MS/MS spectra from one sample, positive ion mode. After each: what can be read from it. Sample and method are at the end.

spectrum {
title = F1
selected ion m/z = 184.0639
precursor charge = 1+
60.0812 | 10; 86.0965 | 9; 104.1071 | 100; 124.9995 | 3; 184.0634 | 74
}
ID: Ion formula C5H14NO4S+; adduct and structure open. Likely class: Organic sulfuric acids and derivatives. Eluted at 1.4 min.
Peaks:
60.0812 C3H10N+
86.0965 C5H12N+ (loss of H2O4S)
104.1071 C5H14NO+ (loss of SO3)
184.0634 C5H14NO4S+ precursor

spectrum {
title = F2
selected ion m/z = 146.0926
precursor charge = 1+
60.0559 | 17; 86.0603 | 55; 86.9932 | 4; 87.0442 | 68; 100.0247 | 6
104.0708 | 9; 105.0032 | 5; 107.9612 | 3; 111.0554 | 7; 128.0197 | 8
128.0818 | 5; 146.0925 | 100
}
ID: C5H12N3O2+; most likely C5H11N3O2 as [M+H]+. No structure assigned. Eluted at 2.2 min.
Peaks:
86.0603 C4H8NO+ (loss of CH4N2O)
87.0442 C4H7O2+ (loss of CH5N3)
104.0708 C4H10NO2+ (loss of CH2N2)
111.0554 C5H7N2O+ (loss of H2O + NH3)
128.0818 C5H10N3O+ (loss of H2O)
146.0925 C5H12N3O2+ precursor
Ranked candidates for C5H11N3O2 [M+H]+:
4-guanidinobutanoic acid, NC(N)=NCCCC(=O)O 27%
4-(hydrazinylmethylideneamino)butanoic acid, NN=CNCCCC(=O)O 21%
other 52%

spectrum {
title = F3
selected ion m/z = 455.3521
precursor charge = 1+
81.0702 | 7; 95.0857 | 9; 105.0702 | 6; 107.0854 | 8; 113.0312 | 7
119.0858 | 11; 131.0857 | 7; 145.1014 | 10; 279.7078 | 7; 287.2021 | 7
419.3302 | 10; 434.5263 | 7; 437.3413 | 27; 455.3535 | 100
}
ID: Ion formula C30H47O3+; adduct and structure open. Eluted at 19.7 min.
Peaks:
81.0702 C6H9+
95.0857 C7H11+
105.0702 C8H9+
107.0854 C8H11+
119.0858 C9H11+
131.0857 C10H11+
145.1014 C11H13+
437.3413 C30H45O2+ (loss of H2O)
455.3535 C30H47O3+ precursor

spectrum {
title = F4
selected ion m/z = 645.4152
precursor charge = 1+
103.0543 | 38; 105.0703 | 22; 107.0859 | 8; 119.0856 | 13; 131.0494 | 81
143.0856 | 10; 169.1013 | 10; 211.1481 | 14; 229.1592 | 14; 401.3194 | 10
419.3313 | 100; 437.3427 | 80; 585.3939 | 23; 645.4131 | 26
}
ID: Ion formula C41H57O6+; adduct and structure open. Eluted at 16.9 min.
Peaks:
103.0543 C8H7+
105.0703 C8H9+
107.0859 C8H11+
119.0856 C9H11+
131.0494 C9H7O+
143.0856 C11H11+
169.1013 C13H13+
211.1481 C16H19+
229.1592 C16H21O+
419.3313 C30H43O+
437.3427 C30H45O2+
585.3939 C39H53O4+ (loss of C2H4O2)
645.4131 C41H57O6+ precursor

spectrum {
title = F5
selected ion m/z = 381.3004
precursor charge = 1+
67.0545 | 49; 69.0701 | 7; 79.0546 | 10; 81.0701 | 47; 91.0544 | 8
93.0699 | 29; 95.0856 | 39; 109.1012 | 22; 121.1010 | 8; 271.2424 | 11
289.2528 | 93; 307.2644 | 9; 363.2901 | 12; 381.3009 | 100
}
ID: Ion formula C23H41O4+; adduct and structure open. Eluted at 18.0 min.
Peaks:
67.0545 C5H7+
69.0701 C5H9+
79.0546 C6H7+
81.0701 C6H9+
91.0544 C7H7+
93.0699 C7H9+
95.0856 C7H11+
109.1012 C8H13+
121.1010 C9H13+
271.2424 C20H31+
289.2528 C20H33O+ (loss of C3H8O3)
307.2644 C20H35O2+ (loss of C3H6O2)
363.2901 C23H39O3+ (loss of H2O)
381.3009 C23H41O4+ precursor

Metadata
Source: Camellia sinensis
Acquired on: Thermo Q-Exactive Focus
Treatment: Tian-jian tea
Material: dark tea leaves
Time: 1 years storage
Factory: Hunan Baishaxi Tea Factory Co. Ltd
Data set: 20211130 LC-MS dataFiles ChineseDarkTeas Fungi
